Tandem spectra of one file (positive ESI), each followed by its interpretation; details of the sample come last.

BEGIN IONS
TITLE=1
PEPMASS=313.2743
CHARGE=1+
83.0863 999 C6H11+
299.2586 928 C18H35O3+ (loss of CH2)
97.1019 902 C7H13+
69.0707 731 C5H9+
95.0862 654 C7H11+
81.0706 549 C6H9+
99.0811 496 C6H11O+
111.1174 492 C8H15+
57.0708 445 C4H9+
109.1018 410 C8H13+
71.0864 369 C5H11+
263.2372 355 C18H31O+ (loss of CH6O2)
67.0551 268 C5H7+
135.1175 252 C10H15+
123.1173 251 C9H15+
85.0655 247 C5H9O+
245.2266 239 C18H29+ (loss of CH8O3)
55.0552 232 C4H7+
149.1329 180 C11H17+
71.0500 176 C4H7O+
163.1485 173 C12H19+
107.0862 169 C8H11+
END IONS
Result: Composition C19H37O3+; not identified further. Likely class: Fatty Acyls. Retention 16.0 min.

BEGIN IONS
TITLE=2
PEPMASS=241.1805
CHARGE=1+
57.0708 999 C4H9+
127.1122 715 C8H15O+
241.1804 466 precursor
195.1749 461 C13H23O+ (loss of CH2O2)
223.1700 356 C14H23O2+ (loss of H2O)
109.1018 235 C8H13+
121.1018 199 C9H13+
177.1644 192 C13H21+ (loss of CH2O2 + H2O)
79.0550 177 C6H7+
95.0863 107 C7H11+
67.0552 106 C5H7+
107.0861 86 C8H11+
93.0706 86 C7H9+
135.1172 84 C10H15+
97.0655 77 C6H9O+
69.0707 74 C5H9+
81.0707 70 C6H9+
83.0864 61 C6H11+
205.1593 60 C14H21O+ (loss of 2 H2O)
229.0021 56
227.0228 53
187.1487 33
END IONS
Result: Composition C14H25O3+; not identified further. Retention 15.3 min.

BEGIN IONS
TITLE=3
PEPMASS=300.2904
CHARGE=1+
62.0610 999 C2H8NO+
300.2904 166 precursor
283.2637 116 C18H35O2+ (loss of NH3)
57.0708 61 C4H9+
71.0864 54 C5H11+
95.0862 38 C7H11+
282.2798 31 C18H36NO+ (loss of H2O)
85.1019 30 C6H13+
81.0706 21 C6H9+
END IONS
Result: Neutral formula C18H37NO2 ([M+H]+); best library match Palmitoylethanolamide, SMILES CCCCCCCCCCCCCCCC(=O)NCCO. Chain, branch and double-bond positions are not determined. Retention 16.7 min.

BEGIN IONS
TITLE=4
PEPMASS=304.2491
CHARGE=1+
91.0549 999 C7H7+
212.2378 731 C14H30N+ (loss of C2H4O4)
111.1174 687 C8H15+
58.0661 272
185.0305 132
69.0708 119 C5H9+
116.9866 101
169.0354 94
238.1364 83
172.9059 78
98.9763 78
199.1693 67 C12H23O2+
65.0336 67
218.8936 63
149.9442 62
63.9694 49
END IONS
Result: Composition C16H34NO4+; not identified further. Retention 15.5 min.

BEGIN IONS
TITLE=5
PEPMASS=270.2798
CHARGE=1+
270.2799 999 precursor
158.1544 371 C9H20NO+
71.0865 208 C5H11+
57.0708 171 C4H9+
104.9928 30
184.1687 19
98.9002 15
70.0433 13
65.9718 12
END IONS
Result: Likely formula C17H35NO ([M+H]+, ion C17H36NO+). Retention 16.6 min.
Ranked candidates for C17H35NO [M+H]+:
  N,N-bis(2-ethylhexyl)formamide, CCCCC(CC)CN(C=O)CC(CC)CCCC, p=0.28
  N,N-dioctylformamide, CCCCCCCCN(C=O)CCCCCCCC, p=0.06
  N-octylnonanamide, CCCCCCCCNC(=O)CCCCCCCC, p=0.04
  other, p=0.62

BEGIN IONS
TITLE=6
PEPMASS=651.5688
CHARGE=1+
115.0873 999 C5H11N2O+
70.0660 452 C4H8N+
651.5675 297 precursor
351.3014 211 C21H39N2O2+
116.0713 104 C5H10NO2+
377.3171 100 C23H41N2O2+
395.3289 65 C23H43N2O3+
578.7689 52
210.9677 51
304.7997 50
568.8356 47
453.8762 46
232.7543 46
110.0841 46
289.0742 45
168.1888 44
457.7290 44
244.2312 42
109.9309 42
67.9731 38
50.0298 37
59.0858 36
END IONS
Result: Likely formula C39H74N2O5 ([M+H]+, ion C39H75N2O5+). Retention 16.5 min.
Ranked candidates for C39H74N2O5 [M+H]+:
  CCCCCCCCC=CCCCCCCCC(=O)OC(CCCCCCCCCCCCC)CC(=O)NC(CCCN)C(=O)O (in silico), p=0.12
  CCCCCCCCC=CCCCCCCCC(=O)OC(CCCCCCCC)CCCCCCC(=O)NC(CCCN)C(=O)O, p=0.08
  CCCCCCC=CCCCCCCCC(=O)OC(CCCCCCCCC)CCCCCCCC(=O)NC(CCCN)C(=O)O, p=0.05
  other, p=0.75

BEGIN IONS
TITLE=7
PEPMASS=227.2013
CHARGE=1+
69.0708 999 C5H9+
191.1801 920 C14H23+ (loss of 2 H2O)
135.1173 658
83.0863 652 C6H11+
57.0708 554 C4H9+
97.1019 539 C7H13+
95.0863 514 C7H11+
81.0707 436 C6H9+
209.1906 429 C14H25O+ (loss of H2O)
121.1018 404 C9H13+
109.1018 379 C8H13+
71.0864 369 C5H11+
107.0862 318 C8H11+
55.0552 315 C4H7+
97.0655 281 C6H9O+
125.0967 268 C8H13O+
111.1175 264 C8H15+
149.1330 259 C11H17+ (loss of C3H10O2)
85.1020 252 C6H13+
93.0706 248 C7H9+
139.1122 225 C9H15O+ (loss of C5H12O)
111.0811 219 C7H11O+
END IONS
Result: Composition C14H27O2+; not identified further. Retention 15.7 min.

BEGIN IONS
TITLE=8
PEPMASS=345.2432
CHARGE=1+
345.2432 999 precursor
121.1017 812 C9H13+
327.2326 579 C22H31O2+ (loss of H2O)
95.0862 524 C7H11+
107.0862 496 C8H11+
109.1017 366 C8H13+
81.0707 337 C6H9+
235.1697 330 C15H23O2+
317.2484 275 C21H33O2+ (loss of CO)
93.0705 272 C7H9+
147.1170 271 C11H15+
199.1488 270 C15H19+
217.1594 252 C15H21O+
159.1172 250 C12H15+
175.1488 246 C13H19+
149.0965 242 C10H13O+
119.0861 202 C9H11+
177.1644 202 C13H21+
135.1172 199 C10H15+
145.1017 190 C11H13+
163.1121 184 C11H15O+
167.1072 176 C10H15O2+
END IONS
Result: Composition C22H33O3+; not identified further. Retention 16.0 min.

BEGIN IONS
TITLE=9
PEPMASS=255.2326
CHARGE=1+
219.2113 999 C16H27+ (loss of 2 H2O)
69.0707 978 C5H9+
57.0709 955 C4H9+
97.1019 897 C7H13+
83.0863 855 C6H11+
71.0864 684 C5H11+
81.0707 665 C6H9+
135.1173 566 C10H15+
95.0862 542 C7H11+
227.0821 541
149.1329 484
237.2224 476 C16H29O+ (loss of H2O)
109.1019 461 C8H13+
163.1486 461
107.0862 460 C8H11+
85.1020 440 C6H13+
139.1121 409 C9H15O+
121.1017 395 C9H13+
67.0552 352 C5H7+
93.0706 342 C7H9+
55.0551 330 C4H7+
111.0810 305 C7H11O+
END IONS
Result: Composition C16H31O2+; not identified further. Retention 16.5 min.

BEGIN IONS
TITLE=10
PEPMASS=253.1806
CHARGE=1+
253.1805 999 precursor
235.1700 477 C15H23O2+ (loss of H2O)
191.1436 277 C13H19O+ (loss of C2H6O2)
137.0966 194 C9H13O+
151.1122 189 C10H15O+
71.0864 186
99.0812 175 C6H11O+
189.1643 119
133.1017 117 C10H13+
95.0862 116 C7H11+
207.1749 98 C14H23O+ (loss of CH2O2)
119.0861 88 C9H11+
95.0499 75 C6H7O+
141.0913 71 C8H13O2+
193.1592 61 C13H21O+ (loss of C2H4O2)
81.0707 60 C6H9+
175.1488 59 C13H19+ (loss of C2H6O3)
105.0705 57 C8H9+
217.1593 50 C15H21O+ (loss of 2 H2O)
93.0705 49 C7H9+
161.0967 47
109.1018 47 C8H13+
END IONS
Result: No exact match. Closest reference: 5-hydroxyculmorin, CC1(C)C(O)CCC2(C)C3C(O)CC2(C)C(O)C31 ([M+H-H2O]+ 237.1849), shifted by +15.9949 (+O). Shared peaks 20, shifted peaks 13. Ion formula C15H25O3+. The formula is firmer than the structure. Retention 15.6 min.

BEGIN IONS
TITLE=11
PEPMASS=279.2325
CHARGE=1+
81.0707 999 C6H9+
95.0863 884 C7H11+
67.0551 632 C5H7+
279.2328 424 precursor
109.1018 314 C8H13+
123.1174 225 C9H15+
137.1328 190 C10H17+
135.1174 132 C10H15+
149.0238 122
159.1172 111
107.0861 107 C8H11+
121.1020 101 C9H13+
173.1332 88
131.0860 46 C10H11+
149.1328 45 C11H17+
69.0707 44 C5H9+
163.1486 42 C12H19+
151.1484 42 C11H19+
223.1705 42 C14H23O2+ (loss of C4H8)
195.1382 41 C12H19O2+ (loss of C6H12)
93.0706 40 C7H9+
123.0810 39
END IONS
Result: Composition C18H31O2+; not identified further. Retention 15.6 min.

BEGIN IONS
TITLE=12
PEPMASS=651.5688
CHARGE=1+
115.0872 999 C5H11N2O+
70.0660 316 C4H8N+
651.5678 199 precursor
116.0711 129 C5H10NO2+
377.3165 78
369.3123 64 C21H41N2O3+
598.5999 37
333.2905 34
395.3283 33
51.9235 28
END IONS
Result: Likely formula C39H74N2O5 ([M+H]+, ion C39H75N2O5+). Retention 16.9 min.
Ranked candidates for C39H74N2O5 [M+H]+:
  CCCCCCCCC=CCCCCCCCC(=O)OC(CCCCCCCCCCCCC)CC(=O)NC(CCCN)C(=O)O (in silico), p=0.12
  CCCCCCCCC=CCCCCCCCC(=O)OC(CCCCCCCC)CCCCCCC(=O)NC(CCCN)C(=O)O, p=0.08
  CCCCCCC=CCCCCCCCC(=O)OC(CCCCCCCCC)CCCCCCCC(=O)NC(CCCN)C(=O)O, p=0.05
  other, p=0.75

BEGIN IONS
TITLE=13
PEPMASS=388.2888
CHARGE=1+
150.0588 999 C5H12NO2S+
104.0535 637 C4H10NS+
133.0323 325 C5H9O2S+
56.0505 145 C3H6N+
340.2853 128 C20H38NO3+ (loss of CH4S)
71.0864 35 C5H11+
217.0567 24
362.6800 23
273.8500 23
169.0473 22
66.9555 21
85.1018 20 C6H13+
END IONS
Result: [M+H]+ of Met-C16:0 (C21H41NO3S); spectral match. CCCCCCCCCCCCCCCC(=O)NC(CCSC)C(=O)O Chain, branch and double-bond positions are not determined. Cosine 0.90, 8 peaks. Retention 17.3 min.

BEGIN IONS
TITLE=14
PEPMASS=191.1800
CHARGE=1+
191.1800 999 precursor
135.1173 541 C10H15+ (loss of C4H8)
121.1018 523 C9H13+ (loss of C5H10)
107.0862 304 C8H11+ (loss of C6H12)
93.0706 295 C7H9+ (loss of C7H14)
109.1018 242 C8H13+ (loss of C6H10)
95.0863 232 C7H11+ (loss of C7H12)
149.1330 230 C11H17+ (loss of C3H6)
81.0707 177 C6H9+
79.0550 117 C6H7+
98.9761 97
67.0551 95 C5H7+
123.1174 77 C9H15+ (loss of C5H8)
69.0707 68 C5H9+
116.9865 61
97.1018 55 C7H13+ (loss of C7H10)
83.0863 50 C6H11+
55.0551 49 C4H7+
163.1485 36 C12H19+ (loss of C2H4)
57.0708 26 C4H9+
134.9969 22
91.0550 21
END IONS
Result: Composition C14H23+; not identified further. Retention 15.7 min.

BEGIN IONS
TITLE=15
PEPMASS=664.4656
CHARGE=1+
89.0606 999 C4H9O2+
133.0865 657 C6H13O3+
57.0709 519 C4H9+
233.1906 342 C16H25O+
277.2172 330 C18H29O2+
121.0654 233 C8H9O+
177.1129 168 C8H17O4+
165.0914 164 C10H13O2+
87.0447 147 C4H7O2+
647.4385 75 C34H63O11+ (loss of NH3)
664.4617 71 precursor
147.0811 58 C10H11O+
131.0702 53 C6H11O3+
502.7454 49
135.0810 46 C9H11O+
163.1452 43
221.1392 42 C10H21O5+
305.1013 41
249.0044 40
225.0349 40
229.0473 40
465.3334 39
END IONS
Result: Likely formula C34H62O11 ([M+NH4]+, ion C34H66NO11+). Retention 15.7 min.
Ranked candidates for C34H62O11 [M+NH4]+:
  Oxtoxynol-10, CC(C)(C)CC(C)(C)c1ccc(OCCOCCOCCOCCOCCOCCOCCOCCOCCOCCO)cc1, p=0.48
  CCCCCCCCc1ccc(OCCOCCOCCOCCOCCOCCOCCOCCOCCOCCO)cc1, p=0.10
  other, p=0.42

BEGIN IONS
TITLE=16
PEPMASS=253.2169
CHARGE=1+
225.2219 999 C15H29O+ (loss of CO)
71.0500 295 C4H7O+
95.0862 263 C7H11+
81.0707 209 C6H9+
57.0708 199 C4H9+
109.1018 180 C8H13+
69.0708 145 C5H9+
83.0864 144 C6H11+
71.0864 118 C5H11+
67.0551 108 C5H7+
97.1019 92 C7H13+
123.1175 69 C9H15+
55.0551 64 C4H7+
239.0956 54
85.1020 31
119.0861 26
END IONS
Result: Composition C16H29O2+; not identified further. Likely class: Fatty Acyls. Retention 15.9 min.

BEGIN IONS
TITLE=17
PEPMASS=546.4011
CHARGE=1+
89.0605 999
133.0863 523
291.2328 362 C19H31O2+
403.2331 283 C20H35O8+
71.0863 281 C5H11+
177.1127 163
121.0653 145 C8H9O+
165.0912 144 C10H13O2+
529.3741 142 C29H53O8+ (loss of NH3)
247.2067 131 C17H27O+
57.0708 115 C4H9+
85.1019 107 C6H13+
546.4012 96 precursor
520.2042 83
366.8581 82
73.9659 80
486.5690 79
191.1082 68 C12H15O2+
113.0006 66
END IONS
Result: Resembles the [M+NH4]+ spectrum of Nonoxynol-9 (CCCCCCCCCc1ccc(OCCOCCOCCOCCOCCOCCOCCOCCOCCO)cc1, m/z 634.4525); the precursor differs by -C4H8O2. (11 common, 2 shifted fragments) Likely C29H52O8, observed as [M+NH4]+. The scaffold is a hypothesis. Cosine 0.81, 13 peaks. Retention 16.0 min.

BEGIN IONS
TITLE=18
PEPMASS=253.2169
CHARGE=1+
95.0863 999 C7H11+
81.0707 965 C6H9+
217.1958 855 C16H25+ (loss of 2 H2O)
69.0708 693 C5H9+
109.1017 661 C8H13+
235.2062 596 C16H27O+ (loss of H2O)
83.0863 501 C6H11+
67.0551 453 C5H7+
57.0708 433 C4H9+
123.1177 361 C9H15+
97.1020 352 C7H13+
111.1172 312 C8H15+
133.1014 299 C10H13+
207.2116 283 C15H27+ (loss of CH2O2)
135.1172 263 C10H15+
121.1017 247 C9H13+
147.1174 241
193.1956 239 C14H25+ (loss of C2H4O2)
137.1328 212 C10H17+
239.0956 209
253.2167 199 precursor
161.1329 199
END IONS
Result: Composition C16H29O2+; not identified further. Retention 15.4 min.

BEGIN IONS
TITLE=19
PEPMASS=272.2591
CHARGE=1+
272.2590 999 precursor
244.2644 751 C15H34NO+ (loss of CO)
62.0610 420 C2H8NO+
72.0453 286 C3H6NO+
254.2492 272 C16H32NO+ (loss of H2O)
71.0864 194 C5H11+
57.0708 169 C4H9+
90.0556 168 C3H8NO2+
104.9930 81
258.1461 60
103.0445 43
196.2489 42
217.9209 41
117.1120 39
190.2206 38
167.9901 37
175.8645 37
136.8777 36
96.0197 34
66.0227 34
69.0892 34
END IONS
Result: Level 3: NAE 14:0 | C16H33NO2 | [M+H]+. Retention 15.9 min.

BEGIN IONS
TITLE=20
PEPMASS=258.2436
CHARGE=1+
258.2435 999 precursor
230.2484 910 C14H32NO+ (loss of CO)
240.2327 377 C15H30NO+ (loss of H2O)
72.0453 126 C3H6NO+
57.0708 123 C4H9+
62.0610 109 C2H8NO+
58.0660 80 C3H8N+
212.2381 80 C14H30N+ (loss of CH2O2)
71.0864 47 C5H11+
85.1019 37 C6H13+
90.0556 20
END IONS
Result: Likely formula C15H31NO2 ([M+H]+, ion C15H32NO2+). Likely class: Carboxylic acids and derivatives. Retention 15.6 min.
Ranked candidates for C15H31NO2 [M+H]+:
  CCCCCCCCCCCCN(C=O)CCO (in silico), p=0.20
  other, p=0.80

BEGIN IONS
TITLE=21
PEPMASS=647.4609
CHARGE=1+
647.4600 999 precursor
147.1171 248 C11H15+
291.1145 197
347.1778 184 C20H28O3P+
57.0709 98 C4H9+
441.2937 83
235.0521 66 C12H12O3P+
632.6830 51
596.2148 47
498.2479 45
443.1036 45
195.9043 44
242.2919 41
END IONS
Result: Likely formula C42H63O3P ([M+H]+, ion C42H64O3P+). Retention 18.8 min.
Ranked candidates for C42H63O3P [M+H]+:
  Irgafos 168, CC(C)(C)c1ccc(OP(Oc2ccc(C(C)(C)C)cc2C(C)(C)C)Oc2ccc(C(C)(C)C)cc2C(C)(C)C)c(C(C)(C)C)c1, p=0.29
  tris(3,5-ditert-butylphenyl) phosphite, CC(C)(C)c1cc(OP(Oc2cc(C(C)(C)C)cc(C(C)(C)C)c2)Oc2cc(C(C)(C)C)cc(C(C)(C)C)c2)cc(C(C)(C)C)c1, p=0.14
  tris(2,3-ditert-butylphenyl) phosphite, CC(C)(C)c1cccc(OP(Oc2cccc(C(C)(C)C)c2C(C)(C)C)Oc2cccc(C(C)(C)C)c2C(C)(C)C)c1C(C)(C)C, p=0.06
  tris(2,5-ditert-butylphenyl) phosphite, CC(C)(C)c1ccc(C(C)(C)C)c(OP(Oc2cc(C(C)(C)C)ccc2C(C)(C)C)Oc2cc(C(C)(C)C)ccc2C(C)(C)C)c1, p=0.05
  tris(2,6-ditert-butylphenyl) phosphite, CC(C)(C)c1cccc(C(C)(C)C)c1OP(Oc1c(C(C)(C)C)cccc1C(C)(C)C)Oc1c(C(C)(C)C)cccc1C(C)(C)C, p=0.04
  other, p=0.42

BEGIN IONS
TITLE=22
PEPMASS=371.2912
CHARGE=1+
282.2434 999 C17H32NO2+ (loss of C3H7NO2)
161.0925 464 C6H13N2O3+
211.2062 236 C14H27O+
91.0581 229
285.0102 219
73.0476 195
144.0658 190 C6H10NO3+
126.0554 188 C6H8NO2+
72.0452 171 C3H6NO+
90.0556 145 C3H8NO2+
114.0555 137 C5H8NO2+
371.2918 125 precursor
95.0863 116 C7H11+
355.0707 108
240.2327 96 C15H30NO+
143.0821 87 C6H11N2O2+
268.2644 85 C17H34NO+
353.2809 77 C20H37N2O3+ (loss of H2O)
71.0864 75 C5H11+
57.0708 68 C4H9+
228.2324 67 C14H30NO+
73.0293 64 C3H5O2+
END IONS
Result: Likely formula C20H38N2O4 ([M+H]+, ion C20H39N2O4+). Retention 15.8 min.
Ranked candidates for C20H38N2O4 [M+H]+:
  CCCCCCCCCCCCCC(=O)NCCC(=O)NCCC(=O)O (in silico), p=0.19
  other, p=0.81

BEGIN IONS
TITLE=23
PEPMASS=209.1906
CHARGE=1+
209.1906 999 precursor
191.1800 903 C14H23+ (loss of H2O)
69.0708 697 C5H9+
135.1172 493 C10H15+ (loss of C4H10O)
95.0862 470 C7H11+
109.1018 385 C8H13+
121.1018 379 C9H13+ (loss of C5H12O)
81.0707 342 C6H9+
83.0863 337 C6H11+
97.1019 237 C7H13+
107.0862 231 C8H11+
55.0552 227 C4H7+
93.0706 200 C7H9+
149.1329 192 C11H17+ (loss of C3H8O)
111.1174 168 C8H15+ (loss of C6H10O)
67.0551 164 C5H7+
123.1174 130 C9H15+ (loss of C5H10O)
97.0655 125 C6H9O+
111.0810 122 C7H11O+ (loss of C7H14)
57.0708 114 C4H9+
85.0656 92 C5H9O+
99.0811 90 C6H11O+
END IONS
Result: Composition C14H25O+; not identified further. Retention 15.7 min.

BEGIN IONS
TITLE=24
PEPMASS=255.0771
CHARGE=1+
255.0772 999 precursor
94.0295 235 C5H4NO+
227.0821 170 C13H11N2O2+ (loss of CO)
134.0607 155 C8H8NO+
199.0091 69
184.0766 36 C12H10NO+ (loss of C2HNO2)
132.0452 26 C8H6NO+
121.0290 22 C7H5O2+
71.0866 20
69.0707 19
162.0559 19 C9H8NO2+ (loss of C5H3NO)
219.2102 18
137.8677 18
143.0343 18
62.9669 17
END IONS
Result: Composition C14H11N2O3+; not identified further. Retention 22.1 min.

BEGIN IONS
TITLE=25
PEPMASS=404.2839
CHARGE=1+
166.0538 999 C5H12NO3S+
340.2853 991 C20H38NO3+ (loss of CH4OS)
74.0245 521 C2H4NO2+
56.0504 335 C3H6N+
149.0273 252 C5H9O3S+
75.0272 213
294.2796 154 C19H36NO+
102.0556 53 C4H8NO2+
240.9332 34
100.9399 33
END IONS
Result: Likely formula C21H41NO4S ([M+H]+, ion C21H42NO4S+). Retention 17.0 min.
Ranked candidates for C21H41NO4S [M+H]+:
  2-(hexadecanoylamino)-4-methylsulfinylbutanoic acid, CCCCCCCCCCCCCCCC(=O)NC(CCS(C)=O)C(=O)O (in silico), p=0.16
  other, p=0.84

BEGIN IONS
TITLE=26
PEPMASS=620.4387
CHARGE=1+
89.0605 999 C4H9O2+
133.0864 651 C6H13O3+
57.0709 576 C4H9+
233.1906 379 C16H25O+
277.2170 292 C18H29O2+
177.1127 255 C8H17O4+
121.0657 212 C8H9O+
87.0447 184 C4H7O2+
147.0811 168 C10H11O+
165.0917 161 C10H13O2+
603.4106 140
209.1179 64 C12H17O3+
321.2429 61 C20H33O3+
303.2327 52 C20H31O2+
149.0969 49 C10H13O+
587.3776 49
595.9117 47
131.0704 46 C6H11O3+
620.4437 44 precursor
273.9172 44
328.8409 43
163.1112 42
END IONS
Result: Likely formula C32H58O10 ([M+NH4]+, ion C32H62NO10+). Retention 15.6 min.
Ranked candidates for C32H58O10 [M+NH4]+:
  Igepal CA, CC(C)(C)CC(C)(C)c1ccc(OCCOCCOCCOCCOCCOCCOCCOCCOCCO)cc1, p=0.48
  CCCCCCCCc1ccc(OCCOCCOCCOCCOCCOCCOCCOCCOCCO)cc1, p=0.10
  other, p=0.42

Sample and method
Source: Rahnella aquatilis
Mass spectrometer: Q Exactive
Preparation in this study: Strains cultured, extracted and analyzed by LC-MS/MS on a Q Exactive.
Sample metadata: strain: DSM 4594
Project: Tiny Earth JGI strains Batch 1
Repository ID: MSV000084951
